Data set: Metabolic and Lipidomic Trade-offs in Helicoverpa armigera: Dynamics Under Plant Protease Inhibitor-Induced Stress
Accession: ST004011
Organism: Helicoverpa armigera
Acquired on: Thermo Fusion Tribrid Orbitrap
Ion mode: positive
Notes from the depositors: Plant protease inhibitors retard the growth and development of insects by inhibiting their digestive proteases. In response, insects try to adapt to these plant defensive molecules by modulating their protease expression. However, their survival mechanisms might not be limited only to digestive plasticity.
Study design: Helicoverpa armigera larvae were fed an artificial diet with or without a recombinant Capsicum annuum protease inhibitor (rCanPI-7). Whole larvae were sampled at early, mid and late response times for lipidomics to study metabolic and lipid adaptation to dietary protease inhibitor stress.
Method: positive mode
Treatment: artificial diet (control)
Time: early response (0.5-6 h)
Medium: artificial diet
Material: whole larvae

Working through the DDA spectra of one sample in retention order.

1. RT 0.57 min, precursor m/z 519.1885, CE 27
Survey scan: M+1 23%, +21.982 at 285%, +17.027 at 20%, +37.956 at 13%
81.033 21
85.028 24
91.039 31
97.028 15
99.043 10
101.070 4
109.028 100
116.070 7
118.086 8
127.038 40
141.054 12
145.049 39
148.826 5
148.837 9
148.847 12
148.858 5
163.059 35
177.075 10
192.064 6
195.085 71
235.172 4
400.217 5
Likely formula C19H34O16 ([M+H]+, ion C19H35O16+). Class: Organooxygen compounds.
Peaks:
195.085: C7H15O6+
177.075: C7H13O5+
163.059: C6H11O5+
145.049: C6H9O4+
141.054: C7H9O3+
127.038: C6H7O3+
109.028: C6H5O2+
99.043: C5H7O2+
97.028: C5H5O2+
91.039: C3H7O3+
85.028: C4H5O2+
81.033: C5H5O+

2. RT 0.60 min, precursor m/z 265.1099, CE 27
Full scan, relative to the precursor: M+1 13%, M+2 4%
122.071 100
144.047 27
Ion formula C12H17N4OS+; adduct and structure open. Class: Diazines.
Peaks:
144.047: C6H10NOS+
122.071: C6H8N3+

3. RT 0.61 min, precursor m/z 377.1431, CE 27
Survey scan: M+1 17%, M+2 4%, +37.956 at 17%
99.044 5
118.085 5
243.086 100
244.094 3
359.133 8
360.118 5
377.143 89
[M+H]+ of C17H20N4O6. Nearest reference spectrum Riboflavin, Cc1cc2nc3c(=O)[nH]c(=O)nc-3n(CC(O)C(O)C(O)CO)c2cc1C; the fit is partial, so an isomer is as likely.
Peaks:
377.143: precursor
359.133: C17H19N4O5+ (loss of H2O)
99.044: C5H7O2+

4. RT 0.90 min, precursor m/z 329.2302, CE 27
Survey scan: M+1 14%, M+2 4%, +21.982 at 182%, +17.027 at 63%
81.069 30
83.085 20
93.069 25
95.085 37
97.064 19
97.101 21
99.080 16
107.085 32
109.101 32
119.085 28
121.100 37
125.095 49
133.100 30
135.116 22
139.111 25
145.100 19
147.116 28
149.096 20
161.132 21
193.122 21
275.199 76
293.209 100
Ion formula C18H33O5+; adduct and structure open.
Peaks:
293.209: C18H29O3+ (loss of 2 H2O)
275.199: C18H27O2+ (loss of 3 H2O)
161.132: C12H17+
149.096: C10H13O+
147.116: C11H15+
145.100: C11H13+
139.111: C9H15O+
135.116: C10H15+
133.100: C10H13+
125.095: C8H13O+
121.100: C9H13+
119.085: C9H11+
109.101: C8H13+
107.085: C8H11+
99.080: C6H11O+
97.101: C7H13+
97.064: C6H9O+
95.085: C7H11+
93.069: C7H9+
83.085: C6H11+
81.069: C6H9+

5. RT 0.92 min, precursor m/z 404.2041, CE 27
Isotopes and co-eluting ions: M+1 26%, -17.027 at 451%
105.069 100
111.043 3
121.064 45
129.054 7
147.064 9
Likely formula C22H26O6 ([M+NH4]+, ion C22H30NO6+).
Peaks:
147.064: C6H11O4+
129.054: C6H9O3+
121.064: C8H9O+
105.069: C8H9+
Ranked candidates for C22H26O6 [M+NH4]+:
Cc1ccc(C2OC3COC(c4ccc(C)cc4)OC3C(C(O)CO)O2)cc1 (0.47)
Cc1ccc(C2OCC(C(O)C(O)C3COC(c4ccc(C)cc4)O3)O2)cc1 (0.09)
Cc1ccccc1C1OC2COC(c3ccccc3C)OC2C(C(O)CO)O1 (0.04)
Cc1ccc(C2OCC(C3OC(c4ccc(C)cc4)OC3C(O)CO)O2)cc1 (0.03)
none of these (0.37)

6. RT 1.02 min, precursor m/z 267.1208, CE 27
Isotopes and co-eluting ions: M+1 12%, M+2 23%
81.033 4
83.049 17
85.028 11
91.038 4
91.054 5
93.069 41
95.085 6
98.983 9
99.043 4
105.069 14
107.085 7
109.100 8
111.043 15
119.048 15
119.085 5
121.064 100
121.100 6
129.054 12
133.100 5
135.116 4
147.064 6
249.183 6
Ion formula C14H19O5+; adduct and structure open.
Peaks:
147.064: C6H11O4+
133.100: C10H13+
129.054: C6H9O3+
121.100: C9H13+
121.064: C8H9O+
119.085: C9H11+
119.048: C8H7O+
111.043: C6H7O2+
109.100: C8H13+
107.085: C8H11+
105.069: C8H9+
99.043: C5H7O2+
95.085: C7H11+
93.069: C7H9+
91.054: C7H7+
91.038: C3H7O3+
85.028: C4H5O2+
83.049: C5H7O+
81.033: C5H5O+

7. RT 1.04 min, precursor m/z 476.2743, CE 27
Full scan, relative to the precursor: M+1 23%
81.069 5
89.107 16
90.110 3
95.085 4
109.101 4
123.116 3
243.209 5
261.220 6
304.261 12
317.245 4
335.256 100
[M+H]+ of LPE 18:3, C23H42NO7P.
Peaks:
335.256: C21H35O3+
304.261: C20H34NO+
261.220: C18H29O+
243.209: C18H27+
95.085: C7H11+
81.069: C6H9+

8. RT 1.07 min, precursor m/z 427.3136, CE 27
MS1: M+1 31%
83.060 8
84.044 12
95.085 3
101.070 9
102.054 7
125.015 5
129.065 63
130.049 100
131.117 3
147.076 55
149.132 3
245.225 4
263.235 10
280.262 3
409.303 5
Likely formula C23H42N2O5 ([M+H]+, ion C23H43N2O5+). Class: Carboxylic acids and derivatives.
Peaks:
409.303: C23H41N2O4+ (loss of H2O)
263.235: C18H31O+
147.076: C5H11N2O3+
130.049: C5H8NO3+
129.065: C5H9N2O2+
102.054: C4H8NO2+
101.070: C4H9N2O+
84.044: C4H6NO+
83.060: C4H7N2+

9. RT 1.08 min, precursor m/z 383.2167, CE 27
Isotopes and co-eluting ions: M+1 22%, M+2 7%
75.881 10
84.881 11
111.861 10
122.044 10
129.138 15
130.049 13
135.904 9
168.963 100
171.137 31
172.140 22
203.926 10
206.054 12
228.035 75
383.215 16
Unassigned.

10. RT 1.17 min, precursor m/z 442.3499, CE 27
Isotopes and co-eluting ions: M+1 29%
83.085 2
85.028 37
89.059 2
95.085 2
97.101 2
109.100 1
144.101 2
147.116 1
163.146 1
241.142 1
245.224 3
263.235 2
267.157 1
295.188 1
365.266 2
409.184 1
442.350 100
Ion formula C25H48NO5+; adduct and structure open.
Peaks:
442.350: precursor
365.266: C22H37O4+ (loss of C3H11NO)
263.235: C18H31O+
144.101: C7H14NO2+
97.101: C7H13+
95.085: C7H11+
85.028: C4H5O2+
83.085: C6H11+

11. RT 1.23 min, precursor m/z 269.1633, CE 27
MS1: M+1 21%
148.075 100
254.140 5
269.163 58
Ion formula C17H21N2O+; adduct and structure open. Class: Benzene and substituted derivatives.
Peaks:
269.163: precursor
148.075: C9H10NO+

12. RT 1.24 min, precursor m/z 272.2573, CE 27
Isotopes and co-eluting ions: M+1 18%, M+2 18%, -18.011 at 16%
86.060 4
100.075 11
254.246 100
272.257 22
Ion formula C16H34NO2+; adduct and structure open.
Peaks:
272.257: precursor
254.246: C16H32NO+ (loss of H2O)
100.075: C5H10NO+

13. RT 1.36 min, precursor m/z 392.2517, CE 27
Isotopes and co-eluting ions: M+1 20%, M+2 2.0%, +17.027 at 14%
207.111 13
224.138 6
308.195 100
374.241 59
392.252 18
Likely formula C21H33N3O4 ([M+H]+, ion C21H34N3O4+).
Peaks:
392.252: precursor
374.241: C21H32N3O3+ (loss of H2O)
308.195: C16H26N3O3+ (loss of C5H8O)
224.138: C11H18N3O2+
207.111: C11H15N2O2+
Ranked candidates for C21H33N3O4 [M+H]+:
CC(C)(C)C(=O)Nc1cc(NC(=O)C(C)(C)C)c(O)c(NC(=O)C(C)(C)C)c1 (in silico) (0.04)
CC(C)CC(=O)Nc1cc(NC(=O)CC(C)C)c(O)c(NC(=O)CC(C)C)c1 (in silico) (0.04)
CCCCC(=O)Nc1cc(NC(=O)CCCC)c(O)c(NC(=O)CCCC)c1 (in silico) (0.03)
none of these (0.89)

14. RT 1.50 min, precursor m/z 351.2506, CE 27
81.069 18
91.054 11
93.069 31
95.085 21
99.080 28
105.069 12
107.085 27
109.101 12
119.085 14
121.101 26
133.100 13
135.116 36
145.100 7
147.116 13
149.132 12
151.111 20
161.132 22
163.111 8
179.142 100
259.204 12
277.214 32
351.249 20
Ion formula C21H35O4+; adduct and structure open.
Peaks:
351.249: precursor
277.214: C18H29O2+ (loss of C3H6O2)
259.204: C18H27O+ (loss of C3H8O3)
179.142: C12H19O+
163.111: C11H15O+
161.132: C12H17+
151.111: C10H15O+
149.132: C11H17+
147.116: C11H15+
145.100: C11H13+
135.116: C10H15+
133.100: C10H13+
121.101: C9H13+
119.085: C9H11+
109.101: C8H13+
107.085: C8H11+
105.069: C8H9+
99.080: C6H11O+
95.085: C7H11+
93.069: C7H9+
91.054: C7H7+
81.069: C6H9+

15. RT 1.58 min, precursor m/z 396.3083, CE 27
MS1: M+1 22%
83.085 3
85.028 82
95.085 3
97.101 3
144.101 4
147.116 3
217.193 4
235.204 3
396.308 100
Ion formula C23H42NO4+; adduct and structure open.
Peaks:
396.308: precursor
217.193: C16H25+
144.101: C7H14NO2+
85.028: C4H5O2+

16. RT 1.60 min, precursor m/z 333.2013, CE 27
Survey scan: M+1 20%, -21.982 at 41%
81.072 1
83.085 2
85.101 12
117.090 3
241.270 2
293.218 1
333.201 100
Ion formula C18H30NaO4+; adduct and structure open. This ion alone may not settle the call.
Peaks:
333.201: precursor
117.090: C6H13O2+
85.101: C6H13+
83.085: C6H11+

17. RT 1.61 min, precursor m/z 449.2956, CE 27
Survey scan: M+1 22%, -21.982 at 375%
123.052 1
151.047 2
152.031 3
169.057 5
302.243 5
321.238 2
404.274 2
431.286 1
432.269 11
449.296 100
Likely formula C23H42N2O5 ([M+Na]+, ion C23H42N2NaO5+). Class: Carboxylic acids and derivatives.
Peaks:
449.296: precursor
432.269: C23H39NNaO5+ (loss of NH3)
431.286: C23H40N2NaO4+ (loss of H2O)
404.274: C22H39NNaO4+ (loss of CH3NO)
302.243: C18H33NNaO+
169.057: C5H10N2NaO3+
152.031: C5H7NNaO3+
151.047: C5H8N2NaO2+
123.052: C4H8N2NaO+
Ranked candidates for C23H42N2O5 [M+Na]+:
CCCCCCCCCC(=O)CCCCCCCC(=O)NC(CCC(N)=O)C(=O)O (in silico) (0.04)
CCCCCCCC(=O)CCCCCCCCCC(=O)NC(CCC(N)=O)C(=O)O (in silico) (0.03)
CCCCCCCCC(=O)CCCCCCCCC(=O)NC(CCC(N)=O)C(=O)O (in silico) (0.03)
none of these (0.90)

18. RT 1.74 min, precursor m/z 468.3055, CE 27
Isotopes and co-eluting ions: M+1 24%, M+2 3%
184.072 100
Ion formula C22H47NO7P+; adduct and structure open.
Peaks:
184.072: C5H15NO4P+

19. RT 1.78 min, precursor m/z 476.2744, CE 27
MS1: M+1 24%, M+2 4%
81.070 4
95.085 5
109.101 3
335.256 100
lysophosphatidylethanolamine; LPE 18:3; C23H42NO7P; [M+H]+.
Peaks:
335.256: C21H35O3+
95.085: C7H11+

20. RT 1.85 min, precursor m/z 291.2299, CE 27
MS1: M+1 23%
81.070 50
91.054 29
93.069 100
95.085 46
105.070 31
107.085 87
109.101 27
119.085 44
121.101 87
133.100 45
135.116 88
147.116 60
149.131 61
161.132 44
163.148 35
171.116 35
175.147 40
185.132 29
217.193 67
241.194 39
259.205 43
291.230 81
Ion formula C19H31O2+; adduct and structure open.
Peaks:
291.230: precursor
259.205: C18H27O+ (loss of CH4O)
241.194: C18H25+ (loss of CH6O2)
217.193: C16H25+ (loss of C3H6O2)
175.147: C13H19+
163.148: C12H19+
161.132: C12H17+
149.131: C11H17+
147.116: C11H15+
135.116: C10H15+
133.100: C10H13+
121.101: C9H13+
119.085: C9H11+
109.101: C8H13+
107.085: C8H11+
105.070: C8H9+
95.085: C7H11+
93.069: C7H9+
91.054: C7H7+
81.070: C6H9+

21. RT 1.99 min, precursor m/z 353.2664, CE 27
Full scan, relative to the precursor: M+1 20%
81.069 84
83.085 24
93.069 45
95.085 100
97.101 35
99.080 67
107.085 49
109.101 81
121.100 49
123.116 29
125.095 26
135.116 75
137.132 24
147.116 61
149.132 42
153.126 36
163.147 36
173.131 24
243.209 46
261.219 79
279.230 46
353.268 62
Tentative composition C21H37O4+.
Peaks:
353.268: precursor
279.230: C18H31O2+ (loss of C3H6O2)
261.219: C18H29O+ (loss of C3H8O3)
243.209: C18H27+
173.131: C13H17+
163.147: C12H19+
153.126: C10H17O+
149.132: C11H17+
147.116: C11H15+
137.132: C10H17+
135.116: C10H15+
125.095: C8H13O+
123.116: C9H15+
121.100: C9H13+
109.101: C8H13+
107.085: C8H11+
99.080: C6H11O+
97.101: C7H13+
95.085: C7H11+
93.069: C7H9+
83.085: C6H11+
81.069: C6H9+

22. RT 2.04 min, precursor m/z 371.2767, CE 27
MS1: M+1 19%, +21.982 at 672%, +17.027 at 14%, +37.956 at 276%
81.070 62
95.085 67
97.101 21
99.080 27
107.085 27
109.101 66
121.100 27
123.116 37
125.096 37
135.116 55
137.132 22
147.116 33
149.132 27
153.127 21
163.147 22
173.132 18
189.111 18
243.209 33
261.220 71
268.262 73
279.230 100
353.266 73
Ion formula C21H39O5+; adduct and structure open. This ion alone may not settle the call.
Peaks:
353.266: C21H37O4+ (loss of H2O)
279.230: C18H31O2+ (loss of C3H8O3)
261.220: C18H29O+
243.209: C18H27+
189.111: C9H17O4+
173.132: C13H17+
163.147: C12H19+
153.127: C10H17O+
149.132: C11H17+
147.116: C11H15+
137.132: C10H17+
135.116: C10H15+
125.096: C8H13O+
123.116: C9H15+
121.100: C9H13+
109.101: C8H13+
107.085: C8H11+
99.080: C6H11O+
97.101: C7H13+
95.085: C7H11+
81.070: C6H9+

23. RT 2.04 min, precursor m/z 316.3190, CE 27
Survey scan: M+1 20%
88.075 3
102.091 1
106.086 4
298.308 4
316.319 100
Ion formula C19H42NO2+; adduct and structure open.
Peaks:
316.319: precursor
298.308: C19H40NO+ (loss of H2O)

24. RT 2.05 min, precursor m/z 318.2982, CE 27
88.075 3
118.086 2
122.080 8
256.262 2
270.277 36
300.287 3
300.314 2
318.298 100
Ion formula C18H40NO3+; adduct and structure open.
Peaks:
318.298: precursor
300.287: C18H38NO2+ (loss of H2O)
270.277: C17H36NO+ (loss of CH4O2)
256.262: C16H34NO+ (loss of C2H6O2)
122.080: C4H12NO3+
118.086: C5H12NO2+
88.075: C4H10NO+
Ranked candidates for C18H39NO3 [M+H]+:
N,N-bis(2-hydroxyethyl)tetradecan-1-amine oxide, CCCCCCCCCCCCCC[N+]([O-])(CCO)CCO (0.27)
none of these (0.73)

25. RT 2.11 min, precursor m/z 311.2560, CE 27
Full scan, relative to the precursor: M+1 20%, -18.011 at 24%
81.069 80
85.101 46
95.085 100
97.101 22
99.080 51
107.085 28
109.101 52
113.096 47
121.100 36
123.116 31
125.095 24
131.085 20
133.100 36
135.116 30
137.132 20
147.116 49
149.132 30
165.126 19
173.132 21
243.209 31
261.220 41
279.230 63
Ion formula C19H35O3+; adduct and structure open.
Peaks:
279.230: C18H31O2+ (loss of CH4O)
261.220: C18H29O+ (loss of CH6O2)
243.209: C18H27+ (loss of CH8O3)
165.126: C11H17O+
149.132: C11H17+
147.116: C11H15+
137.132: C10H17+
135.116: C10H15+
133.100: C10H13+
131.085: C10H11+
125.095: C8H13O+
123.116: C9H15+
121.100: C9H13+
113.096: C7H13O+
109.101: C8H13+
107.085: C8H11+
99.080: C6H11O+
97.101: C7H13+
95.085: C7H11+
85.101: C6H13+
81.069: C6H9+
